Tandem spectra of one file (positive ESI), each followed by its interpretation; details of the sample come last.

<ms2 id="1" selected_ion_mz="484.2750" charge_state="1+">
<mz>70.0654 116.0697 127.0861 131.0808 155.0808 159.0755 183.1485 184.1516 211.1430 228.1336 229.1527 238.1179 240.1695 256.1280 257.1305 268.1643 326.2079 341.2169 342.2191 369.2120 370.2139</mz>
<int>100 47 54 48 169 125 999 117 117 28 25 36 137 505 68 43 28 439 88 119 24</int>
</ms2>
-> C22H38N5O7+; most likely C22H37N5O7 as [M+H]+. No structure assigned. Estimated probability 1.00. Retention 3.3 min.
Annotated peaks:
  369.2120 C17H29N4O5+
  341.2169 C16H29N4O4+
  268.1643 C13H22N3O3+
  256.1280 C11H18N3O4+
  240.1695 C12H22N3O2+
  211.1430 C11H19N2O2+
  183.1485 C10H19N2O+
  159.0755 C6H11N2O3+
  155.0808 C7H11N2O2+
  131.0808 C5H11N2O2+
  127.0861 C6H11N2O+
  116.0697 C5H10NO2+
  70.0654 C4H8N+

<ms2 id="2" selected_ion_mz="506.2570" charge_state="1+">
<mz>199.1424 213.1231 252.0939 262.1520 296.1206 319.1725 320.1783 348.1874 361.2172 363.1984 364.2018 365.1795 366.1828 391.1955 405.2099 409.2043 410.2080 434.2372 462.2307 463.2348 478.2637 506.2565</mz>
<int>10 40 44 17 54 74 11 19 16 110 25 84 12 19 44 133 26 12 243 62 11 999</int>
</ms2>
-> C22H37N5NaO7+; most likely C22H37N5O7 as [M+Na]+. No structure assigned. Likely class: Polypeptides. Estimated probability 0.99. Retention 3.3 min.
Ranked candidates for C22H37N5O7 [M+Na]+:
  CCC(C)C(NC(=O)C1CCCN1C(=O)CNC(=O)C(N)C(C)O)C(=O)N1CCCC1C(=O)O (in silico), p=0.05
  CC(C)CC(NC(=O)C1CCCN1C(=O)CNC(=O)C(N)C(C)O)C(=O)N1CCCC1C(=O)O (in silico), p=0.05
  something else, p=0.90
Annotated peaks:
  506.2565 C22H37N5NaO7+ (precursor)
  478.2637 C21H37N5NaO6+ (CO lost)
  363.1984 C16H28N4NaO4+
  361.2172 C16H34NaO7+

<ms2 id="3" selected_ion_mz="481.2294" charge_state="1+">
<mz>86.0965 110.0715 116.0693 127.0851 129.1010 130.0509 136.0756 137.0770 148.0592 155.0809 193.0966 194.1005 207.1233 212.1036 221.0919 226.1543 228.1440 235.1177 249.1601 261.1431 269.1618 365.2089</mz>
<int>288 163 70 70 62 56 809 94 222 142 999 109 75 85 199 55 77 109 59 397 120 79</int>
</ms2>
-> C22H33N4O8+; most likely C22H32N4O8 as [M+H]+. No structure assigned. Estimated probability 0.92. Retention 3.0 min.
Ranked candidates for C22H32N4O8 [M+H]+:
  CC(C)CC(NC(=O)C(Cc1ccc(O)cc1)NC(=O)CN)C(=O)NC(CCC(=O)O)C(=O)O (in silico), p=0.17
  something else, p=0.83
Annotated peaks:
  261.1431 C11H21N2O5+
  249.1601 C14H21N2O2+
  226.1543 C11H20N3O2+
  221.0919 C11H13N2O3+
  193.0966 C10H13N2O2+
  155.0809 C7H11N2O2+
  148.0592 C5H10NO4+
  136.0756 C8H10NO+
  129.1010 C6H13N2O+
  127.0851 C6H11N2O+
  110.0715 C5H8N3+
  86.0965 C5H12N+

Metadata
Source given for the study: food metagenome
MS platform: maXis
Preparation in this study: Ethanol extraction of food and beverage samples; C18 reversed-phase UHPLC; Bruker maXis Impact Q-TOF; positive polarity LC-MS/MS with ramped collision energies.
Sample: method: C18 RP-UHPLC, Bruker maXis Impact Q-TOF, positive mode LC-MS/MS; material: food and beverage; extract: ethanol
Project: Global Foodomics dataset 3500
Keywords: food
